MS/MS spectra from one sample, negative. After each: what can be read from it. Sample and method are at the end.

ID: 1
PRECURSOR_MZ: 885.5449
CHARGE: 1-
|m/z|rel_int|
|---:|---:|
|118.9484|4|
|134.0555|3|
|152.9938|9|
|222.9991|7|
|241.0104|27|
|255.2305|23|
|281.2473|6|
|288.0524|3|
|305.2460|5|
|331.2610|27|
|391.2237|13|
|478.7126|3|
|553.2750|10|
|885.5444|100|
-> Fragments are those of a phosphatidylinositol. Mass fits PI 16:0_22:4, C47H83O13P, as [M-H]-. RT 8.7 min. Energy setting: 25.
Annotated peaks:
  152.9938 C3H6O5P-
  222.9991 C6H8O7P-
  241.0104 C6H10O8P-
  255.2305 C16H31O2-
  281.2473 C18H33O2-
  305.2460 C20H33O2-
  331.2610 C22H35O2-
  553.2750 C25H46O11P-
  885.5444 C47H82O13P- precursor

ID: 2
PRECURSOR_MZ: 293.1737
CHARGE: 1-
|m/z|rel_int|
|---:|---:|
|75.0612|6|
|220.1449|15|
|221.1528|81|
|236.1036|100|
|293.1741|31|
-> Likely formula C17H26O4 ([M-H]-, ion C17H25O4-). (p = 0.99). RT 8.7 min. Energy setting: 25.
Annotated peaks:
  220.1449 C14H20O2-•
  221.1528 C14H21O2-
  236.1036 C13H16O4-•
  293.1741 C17H25O4- precursor
Possible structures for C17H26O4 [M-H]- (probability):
  37% CC(C)(C)C1=CC(O)(CCC(=O)O)C=C(C(C)(C)C)C1=O
  4% CCOC(=O)C1=CC(O)(C(C)(C)C)C(=O)C(C(C)(C)C)=C1
  4% (3,5-ditert-butyl-4-hydroxyphenyl) 3-hydroxypropanoate, CC(C)(C)c1cc(OC(=O)CCO)cc(C(C)(C)C)c1O
  55% none of these

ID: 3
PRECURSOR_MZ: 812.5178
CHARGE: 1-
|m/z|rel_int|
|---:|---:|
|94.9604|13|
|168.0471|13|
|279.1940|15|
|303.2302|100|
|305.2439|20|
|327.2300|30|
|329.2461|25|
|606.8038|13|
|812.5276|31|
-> [M+Na-2H]- of PE 40:6, C45H78NO8P. Another ion of the same compound would help confirm this. (p = 0.91). RT 8.8 min. Energy setting: 25.
Annotated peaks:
  279.1940 C17H27O3-
  303.2302 C20H31O2-
  305.2439 C18H34NaO2-
  327.2300 C22H31O2-
  329.2461 C22H33O2-

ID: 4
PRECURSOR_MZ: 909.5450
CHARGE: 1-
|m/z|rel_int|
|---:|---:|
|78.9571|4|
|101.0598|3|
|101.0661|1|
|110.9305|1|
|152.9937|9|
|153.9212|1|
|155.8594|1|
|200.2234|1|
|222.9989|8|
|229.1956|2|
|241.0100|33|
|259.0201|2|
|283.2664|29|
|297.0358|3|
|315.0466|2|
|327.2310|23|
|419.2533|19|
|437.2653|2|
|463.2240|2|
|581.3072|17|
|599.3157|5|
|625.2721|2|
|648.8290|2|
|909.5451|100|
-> Lipid PI 40:6 (C49H83O13P, [M-H]-), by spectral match. RT 8.7 min. Energy setting: 25.
Annotated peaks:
  152.9937 C3H6O5P-
  222.9989 C6H8O7P-
  241.0100 C6H10O8P-
  259.0201 C6H12O9P-
  297.0358 C9H14O9P-
  315.0466 C9H16O10P-
  327.2310 C22H31O2-
  419.2533 C21H40O6P-
  463.2240 C32H31O3-
  599.3157 C27H52O12P-
  625.2721 C31H46O11P-
  909.5451 C49H82O13P- precursor

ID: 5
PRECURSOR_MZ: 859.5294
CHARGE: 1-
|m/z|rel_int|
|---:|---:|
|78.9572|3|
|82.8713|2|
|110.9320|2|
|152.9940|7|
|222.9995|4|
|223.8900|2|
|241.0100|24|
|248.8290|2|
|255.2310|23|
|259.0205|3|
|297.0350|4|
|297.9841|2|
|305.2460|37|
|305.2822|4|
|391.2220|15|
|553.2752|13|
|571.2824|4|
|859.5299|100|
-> Level 3: PI 16:0_20:3 | C45H81O13P | [M-H]-. RT 8.7 min. Energy setting: 25.
Annotated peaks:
  152.9940 C3H6O5P-
  222.9995 C6H8O7P-
  241.0100 C6H10O8P-
  255.2310 C16H31O2-
  259.0205 C6H12O9P-
  297.0350 C9H14O9P-
  305.2460 C20H33O2-
  305.2822 C21H37O-
  391.2220 C19H36O6P-
  553.2752 C25H46O11P-
  859.5299 C45H80O13P- precursor

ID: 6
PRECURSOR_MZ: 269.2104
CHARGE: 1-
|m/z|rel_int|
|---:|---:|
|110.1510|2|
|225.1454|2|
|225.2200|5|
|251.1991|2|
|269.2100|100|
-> The ion is C16H29O3-. (p = 0.98). RT 8.7 min. Energy setting: 25.
Annotated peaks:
  225.2200 C15H29O-
  251.1991 C16H27O2-
  269.2100 C16H29O3- precursor

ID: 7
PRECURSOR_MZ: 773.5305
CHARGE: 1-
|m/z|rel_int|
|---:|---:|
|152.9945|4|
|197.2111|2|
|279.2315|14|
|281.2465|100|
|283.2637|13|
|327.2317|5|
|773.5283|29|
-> phosphatidylglycerol (or its isomer BMP); PG 18:1_18:1; C42H79O10P; [M-H]-. RT 8.7 min. Energy setting: 25.
Annotated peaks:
  152.9945 C3H6O5P-
  279.2315 C18H31O2-
  281.2465 C18H33O2-
  773.5283 C42H78O10P- precursor

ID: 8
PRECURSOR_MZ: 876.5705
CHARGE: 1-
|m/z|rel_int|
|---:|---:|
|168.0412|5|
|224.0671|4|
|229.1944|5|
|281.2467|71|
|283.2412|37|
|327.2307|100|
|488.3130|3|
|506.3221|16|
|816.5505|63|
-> phosphatidylcholine; PC 18:1_22:6; C48H82NO8P; [M+HCOO]-. RT 8.8 min. Energy setting: 25.
Annotated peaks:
  168.0412 C4H11NO4P-
  229.1944 C17H25-
  281.2467 C18H33O2-
  283.2412 C21H31-
  327.2307 C22H31O2-
  506.3221 C25H49NO7P-
  816.5505 C47H79NO8P-

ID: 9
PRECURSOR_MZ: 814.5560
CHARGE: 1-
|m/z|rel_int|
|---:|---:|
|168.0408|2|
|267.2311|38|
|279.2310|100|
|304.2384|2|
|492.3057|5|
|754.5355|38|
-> Level 3: PC 17:1_18:2 | C43H80NO8P | [M+HCOO]-. RT 8.7 min. Energy setting: 25.
Annotated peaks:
  267.2311 C17H31O2-
  279.2310 C18H31O2-
  492.3057 C24H47NO7P-
  754.5355 C42H77NO8P-

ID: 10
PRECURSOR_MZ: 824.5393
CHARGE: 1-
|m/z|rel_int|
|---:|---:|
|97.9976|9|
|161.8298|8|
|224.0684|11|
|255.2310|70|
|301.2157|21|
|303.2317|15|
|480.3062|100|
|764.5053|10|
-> Likely formula C44H78NO8P ([M+HCOO]-, ion C45H79NO10P-). (p = 0.92). RT 8.7 min. Energy setting: 25.
Annotated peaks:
  224.0684 C7H15NO5P-
  255.2310 C16H31O2-
  301.2157 C20H29O2-
  480.3062 C23H47NO7P-

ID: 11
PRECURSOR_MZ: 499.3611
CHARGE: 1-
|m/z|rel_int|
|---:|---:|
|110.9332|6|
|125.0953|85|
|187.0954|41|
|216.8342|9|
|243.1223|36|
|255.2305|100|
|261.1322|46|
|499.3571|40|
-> The ion is C28H51O7-. Class: Glycerolipids. (p = 1.00). RT 8.7 min. Energy setting: 25.
Annotated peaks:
  125.0953 C8H13O-
  187.0954 C9H15O4-
  243.1223 C12H19O5-
  255.2305 C16H31O2-
  261.1322 C12H21O6-
  499.3571 C28H51O7- precursor

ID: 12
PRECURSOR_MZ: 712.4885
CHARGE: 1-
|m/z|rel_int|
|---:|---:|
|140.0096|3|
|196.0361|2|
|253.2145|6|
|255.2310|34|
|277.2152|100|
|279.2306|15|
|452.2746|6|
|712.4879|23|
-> phosphatidylethanolamine; PE 16:0_18:3; C39H72NO8P; [M-H]-. RT 8.7 min. Energy setting: 25.
Annotated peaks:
  253.2145 C16H29O2-
  255.2310 C16H31O2-
  277.2152 C18H29O2-
  279.2306 C18H31O2-
  452.2746 C21H43NO7P-
  712.4879 C39H71NO8P- precursor

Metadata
Mass spectrometer: Thermo Q Exactive Plus Orbitrap
Run details: run type: pooled QC; method: negative mode, reversed phase C18; chromatography: Reversed phase; ACQUITY UPLC CSH C18 (100 x 2.1mm,1.7um); material: Liver
Dataset: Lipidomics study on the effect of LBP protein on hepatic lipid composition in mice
